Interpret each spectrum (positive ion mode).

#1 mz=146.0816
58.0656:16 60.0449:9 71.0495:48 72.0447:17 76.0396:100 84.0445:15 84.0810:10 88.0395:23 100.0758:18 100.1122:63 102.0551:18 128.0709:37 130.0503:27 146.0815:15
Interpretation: Likely formula C6H11NO3 ([M+H]+, ion C6H12NO3+). Confidence 0.97. Retention time: 94 s.
Assigned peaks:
- m/z 146.0815 precursor
- m/z 130.0503 C5H8NO3+
- m/z 128.0709 C6H10NO2+
- m/z 102.0551 C4H8NO2+
- m/z 100.0758 C5H10NO+
- m/z 88.0395 C3H6NO2+
- m/z 84.0810 C5H10N+
- m/z 84.0445 C4H6NO+
- m/z 76.0396 C2H6NO2+
- m/z 72.0447 C3H6NO+
- m/z 71.0495 C4H7O+
- m/z 60.0449 C2H6NO+
- m/z 58.0656 C3H8N+

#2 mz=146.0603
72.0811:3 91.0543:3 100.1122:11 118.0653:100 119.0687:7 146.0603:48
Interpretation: The ion is C9H8NO+. Class: Indoles and derivatives. May be an in-source fragment. Confidence 1.00. Retention time: 163 s.
Assigned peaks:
- m/z 146.0603 precursor
- m/z 118.0653 C8H8N+

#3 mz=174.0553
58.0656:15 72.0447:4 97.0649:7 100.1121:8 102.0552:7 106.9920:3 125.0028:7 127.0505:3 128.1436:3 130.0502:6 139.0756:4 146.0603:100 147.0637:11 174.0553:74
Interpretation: Likely formula C10H7NO2 ([M+H]+, ion C10H8NO2+). Confidence 0.94. Retention time: 175 s.
Assigned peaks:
- m/z 174.0553 precursor
- m/z 146.0603 C9H8NO+
Ranked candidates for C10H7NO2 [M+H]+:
- 41% 2-quinolinecarboxylic acid, O=C(O)c1ccc2ccccc2n1
- 59% not listed

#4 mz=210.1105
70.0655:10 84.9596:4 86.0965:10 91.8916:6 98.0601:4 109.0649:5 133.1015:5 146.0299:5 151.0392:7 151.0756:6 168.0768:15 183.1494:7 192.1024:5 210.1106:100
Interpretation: Likely formula C9H17NO3 ([M+Na]+, ion C9H17NNaO3+). Class: Fatty Acyls. This ion alone may not settle the call. Confidence 0.91. Retention time: 207 s.
Assigned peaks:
- m/z 210.1106 precursor
- m/z 151.0756 C9H11O2+
- m/z 109.0649 C7H9O+
- m/z 98.0601 C5H8NO+
- m/z 86.0965 C5H12N+
- m/z 70.0655 C4H8N+

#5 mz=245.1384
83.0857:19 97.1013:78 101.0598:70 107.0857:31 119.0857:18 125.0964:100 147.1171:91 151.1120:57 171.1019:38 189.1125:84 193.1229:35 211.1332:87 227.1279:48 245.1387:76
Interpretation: The ion is C12H21O5+. Confidence 1.00. Retention time: 227 s.
Assigned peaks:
- m/z 245.1387 precursor
- m/z 227.1279 C12H19O4+
- m/z 189.1125 C9H17O4+
- m/z 171.1019 C9H15O3+
- m/z 151.1120 C10H15O+
- m/z 147.1171 C11H15+
- m/z 125.0964 C8H13O+
- m/z 119.0857 C9H11+
- m/z 107.0857 C8H11+
- m/z 101.0598 C5H9O2+
- m/z 97.1013 C7H13+
- m/z 83.0857 C6H11+

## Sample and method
Species: Rattus norvegicus
MS platform: Q Exactive
Run details: sex: female
Title: Nicotine Feeding Response Metabolomics
